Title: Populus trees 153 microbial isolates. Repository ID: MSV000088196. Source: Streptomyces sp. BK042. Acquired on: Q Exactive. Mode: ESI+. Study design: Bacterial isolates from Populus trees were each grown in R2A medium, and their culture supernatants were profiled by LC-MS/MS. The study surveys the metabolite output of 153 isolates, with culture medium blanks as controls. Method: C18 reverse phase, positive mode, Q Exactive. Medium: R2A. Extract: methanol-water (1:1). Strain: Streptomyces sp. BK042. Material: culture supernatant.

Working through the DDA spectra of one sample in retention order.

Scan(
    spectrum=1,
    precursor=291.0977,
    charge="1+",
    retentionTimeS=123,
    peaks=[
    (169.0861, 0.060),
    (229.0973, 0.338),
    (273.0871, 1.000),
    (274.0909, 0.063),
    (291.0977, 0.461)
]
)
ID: C14H15N2O5+; most likely C14H14N2O5 as [M+H]+. No structure assigned. (p = 0.93).
Annotated peaks: 229.0973 C13H13N2O2+ (CH2O3 lost); 273.0871 C14H13N2O4+ (H2O lost); 291.0977 C14H15N2O5+ (precursor)

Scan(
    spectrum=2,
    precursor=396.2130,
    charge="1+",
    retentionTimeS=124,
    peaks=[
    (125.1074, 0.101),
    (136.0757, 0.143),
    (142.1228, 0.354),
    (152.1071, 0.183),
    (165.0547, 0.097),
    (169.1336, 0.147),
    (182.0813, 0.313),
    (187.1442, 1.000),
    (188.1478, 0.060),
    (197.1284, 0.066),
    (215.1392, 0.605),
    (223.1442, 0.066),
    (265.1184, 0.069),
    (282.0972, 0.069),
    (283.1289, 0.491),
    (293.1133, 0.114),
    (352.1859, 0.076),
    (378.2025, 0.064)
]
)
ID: Ion formula probably C19H30N3O6+. This ion alone may not settle the call. (p = 0.74).
Annotated peaks: 125.1074 C7H13N2+; 136.0757 C8H10NO+; 142.1228 C8H16NO+; 152.1071 C9H14NO+; 165.0547 C9H9O3+; 169.1336 C9H17N2O+; 182.0813 C9H12NO3+; 187.1442 C9H19N2O2+; 197.1284 C10H17N2O2+ (C9H13NO4 lost); 215.1392 C10H19N2O3+ (C9H11NO3 lost); 223.1442 C12H19N2O2+ (C7H11NO4 lost); 265.1184 C13H17N2O4+ (C6H13NO2 lost); 282.0972 C13H16NO6+ (C6H14N2 lost); 283.1289 C13H19N2O5+ (C6H11NO lost); 293.1133 C14H17N2O5+ (C5H13NO lost); 352.1859 C17H26N3O5+ (C2H4O lost); 378.2025 C19H28N3O5+ (H2O lost)

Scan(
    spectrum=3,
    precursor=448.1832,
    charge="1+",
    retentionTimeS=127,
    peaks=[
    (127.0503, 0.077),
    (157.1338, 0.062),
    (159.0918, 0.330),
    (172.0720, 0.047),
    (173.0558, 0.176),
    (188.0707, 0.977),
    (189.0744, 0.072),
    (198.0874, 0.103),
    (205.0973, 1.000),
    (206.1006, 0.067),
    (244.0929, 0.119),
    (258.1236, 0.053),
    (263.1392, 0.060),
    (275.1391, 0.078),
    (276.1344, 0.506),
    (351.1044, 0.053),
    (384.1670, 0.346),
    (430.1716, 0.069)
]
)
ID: C20H26N5O7+; most likely C20H25N5O7 as [M+H]+. No structure assigned. (p = 1.00).
Annotated peaks: 127.0503 C5H7N2O2+; 157.1338 C8H17N2O+; 159.0918 C10H11N2+; 172.0720 C6H10N3O3+; 173.0558 C6H9N2O4+; 188.0707 C11H10NO2+; 198.0874 C8H12N3O3+; 205.0973 C11H13N2O2+; 244.0929 C9H14N3O5+; 258.1236 C14H16N3O2+ (C6H10N2O5 lost); 263.1392 C14H19N2O3+ (C6H7N3O4 lost); 275.1391 C15H19N2O3+ (C5H7N3O4 lost); 276.1344 C14H18N3O3+ (C6H8N2O4 lost); 384.1670 C19H22N5O4+ (CH2O2 + H2O lost); 430.1716 C20H24N5O6+ (H2O lost)
Candidates for C20H25N5O7 [M+H]+, with the chance of each: CC(NC(=O)C(CC(=O)O)NC(=O)CN)C(=O)NC(Cc1c[nH]c2ccccc12)C(=O)O (in silico), p=0.12; CC(NC(=O)CNC(=O)C(N)CC(=O)O)C(=O)NC(Cc1c[nH]c2ccccc12)C(=O)O (in silico), p=0.06; not listed, p=0.82

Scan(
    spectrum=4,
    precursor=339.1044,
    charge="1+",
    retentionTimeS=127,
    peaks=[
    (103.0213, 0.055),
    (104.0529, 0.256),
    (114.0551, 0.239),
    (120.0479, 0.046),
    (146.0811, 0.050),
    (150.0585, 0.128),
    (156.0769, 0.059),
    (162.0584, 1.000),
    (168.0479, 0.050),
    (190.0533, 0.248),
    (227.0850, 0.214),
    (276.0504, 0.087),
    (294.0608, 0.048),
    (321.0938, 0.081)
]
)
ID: C12H23N2O5S2+; most likely C12H22N2O5S2 as [M+H]+. No structure assigned. Likely class: Carboxylic acids and derivatives. (p = 0.97).
Annotated peaks: 103.0213 C4H7OS+; 104.0529 C4H10NS+; 114.0551 C5H8NO2+; 120.0479 C4H10NOS+; 146.0811 C6H12NO3+ (C6H11NO2S2 lost); 150.0585 C5H12NO2S+ (C7H11NO3S lost); 162.0584 C6H12NO2S+ (C6H11NO3S lost); 168.0479 C8H10NOS+ (C4H13NO4S lost); 190.0533 C7H12NO3S+ (C5H11NO2S lost); 227.0850 C10H15N2O2S+ (C2H8O3S lost); 321.0938 C12H21N2O4S2+ (H2O lost)

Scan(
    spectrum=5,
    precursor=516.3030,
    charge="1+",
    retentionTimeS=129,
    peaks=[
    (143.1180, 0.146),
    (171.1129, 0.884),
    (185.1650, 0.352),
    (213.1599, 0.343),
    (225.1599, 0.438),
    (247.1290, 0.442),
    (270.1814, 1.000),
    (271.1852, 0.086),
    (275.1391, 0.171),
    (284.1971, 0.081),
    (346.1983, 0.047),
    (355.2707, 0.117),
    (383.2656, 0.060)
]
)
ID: C23H42N5O8+; most likely C23H41N5O8 as [M+H]+. No structure assigned. (p = 0.96).
Annotated peaks: 143.1180 C7H15N2O+; 171.1129 C8H15N2O2+; 185.1650 C10H21N2O+; 213.1599 C11H21N2O2+; 225.1599 C12H21N2O2+; 247.1290 C10H19N2O5+; 270.1814 C13H24N3O3+; 275.1391 C15H19N2O3+; 284.1971 C14H26N3O3+; 346.1983 C15H28N3O6+ (C8H14N2O2 lost); 355.2707 C18H35N4O3+ (C5H7NO5 lost)
